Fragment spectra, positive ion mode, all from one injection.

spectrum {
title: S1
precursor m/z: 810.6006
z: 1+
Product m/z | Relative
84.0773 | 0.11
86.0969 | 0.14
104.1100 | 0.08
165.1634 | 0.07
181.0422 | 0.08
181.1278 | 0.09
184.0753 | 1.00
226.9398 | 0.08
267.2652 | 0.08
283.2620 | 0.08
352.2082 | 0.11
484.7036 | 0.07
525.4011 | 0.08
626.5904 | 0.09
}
[M+H]+ of PC 38:4, C46H84NO8P (rule-based lipid annotation). Sum composition; the individual chains are not resolved. Elutes at 13.4 min.
Assigned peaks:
86.0969 C5H12N+
165.1634 C12H21+
184.0753 C12H10NO+
283.2620 C18H35O2+
352.2082 C26H26N+
626.5904 C42H76NO2+

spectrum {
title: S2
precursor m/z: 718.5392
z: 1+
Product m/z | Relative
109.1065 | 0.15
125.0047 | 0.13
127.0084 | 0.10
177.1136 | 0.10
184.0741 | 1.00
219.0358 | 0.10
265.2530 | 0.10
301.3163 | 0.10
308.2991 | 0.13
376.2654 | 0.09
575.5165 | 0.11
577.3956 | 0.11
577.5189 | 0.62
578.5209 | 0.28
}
Composition C39H77NO8P+; not identified further. Class: Glycerophospholipids. Elutes at 8.7 min.
Assigned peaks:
184.0741 C5H15NO4P+
265.2530 C18H33O+
376.2654 C26H34NO+
575.5165 C34H72O4P+
577.5189 C37H69O4+

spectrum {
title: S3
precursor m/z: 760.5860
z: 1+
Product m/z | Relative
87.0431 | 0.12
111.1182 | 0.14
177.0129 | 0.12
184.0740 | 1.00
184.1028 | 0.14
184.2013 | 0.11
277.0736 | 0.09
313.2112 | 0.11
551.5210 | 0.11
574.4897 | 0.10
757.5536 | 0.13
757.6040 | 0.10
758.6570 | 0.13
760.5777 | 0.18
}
Lipid: PC 34:1 (C42H82NO8P, [M+H]+). Sum composition; the individual chains are not resolved. Elutes at 12.0 min.
Assigned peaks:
87.0431 C4H7O2+
111.1182 C8H15+
184.0740 C5H15NO4P+
313.2112 C14H34O5P+
551.5210 C39H67O+
760.5777 precursor

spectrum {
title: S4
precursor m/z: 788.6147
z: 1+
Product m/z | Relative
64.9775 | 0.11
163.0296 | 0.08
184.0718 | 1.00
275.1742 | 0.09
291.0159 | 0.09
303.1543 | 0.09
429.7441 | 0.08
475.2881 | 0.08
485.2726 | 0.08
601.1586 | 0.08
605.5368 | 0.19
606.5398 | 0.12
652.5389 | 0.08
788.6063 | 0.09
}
Lipid: PC 36:1 (C44H86NO8P, [M+H]+). Sum composition; the individual chains are not resolved. Elutes at 7.3 min.
Assigned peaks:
184.0718 C5H15NO4P+
303.1543 C11H28O7P+
652.5389 C39H75NO4P+

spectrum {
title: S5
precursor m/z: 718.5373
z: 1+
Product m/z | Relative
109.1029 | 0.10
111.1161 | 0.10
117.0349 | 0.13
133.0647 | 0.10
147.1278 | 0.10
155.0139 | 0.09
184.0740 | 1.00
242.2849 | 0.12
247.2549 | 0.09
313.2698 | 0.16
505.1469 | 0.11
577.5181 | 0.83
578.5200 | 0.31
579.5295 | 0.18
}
Composition C39H77NO8P+; not identified further. Class: Glycerophospholipids. Elutes at 9.8 min.
Assigned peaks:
111.1161 C8H15+
117.0349 C8H5O+
133.0647 C9H9O+
184.0740 C5H15NO4P+
242.2849 C16H36N+
577.5181 C37H69O4+

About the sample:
Source given for the study: Homo sapiens
MS platform: maXis
Study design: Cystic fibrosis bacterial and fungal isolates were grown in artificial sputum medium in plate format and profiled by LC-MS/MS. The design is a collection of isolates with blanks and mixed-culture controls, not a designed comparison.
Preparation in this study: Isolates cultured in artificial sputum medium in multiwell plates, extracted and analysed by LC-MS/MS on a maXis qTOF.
Material: culture
Medium: artificial sputum medium
Data set: CF Strains ASM Media
Repository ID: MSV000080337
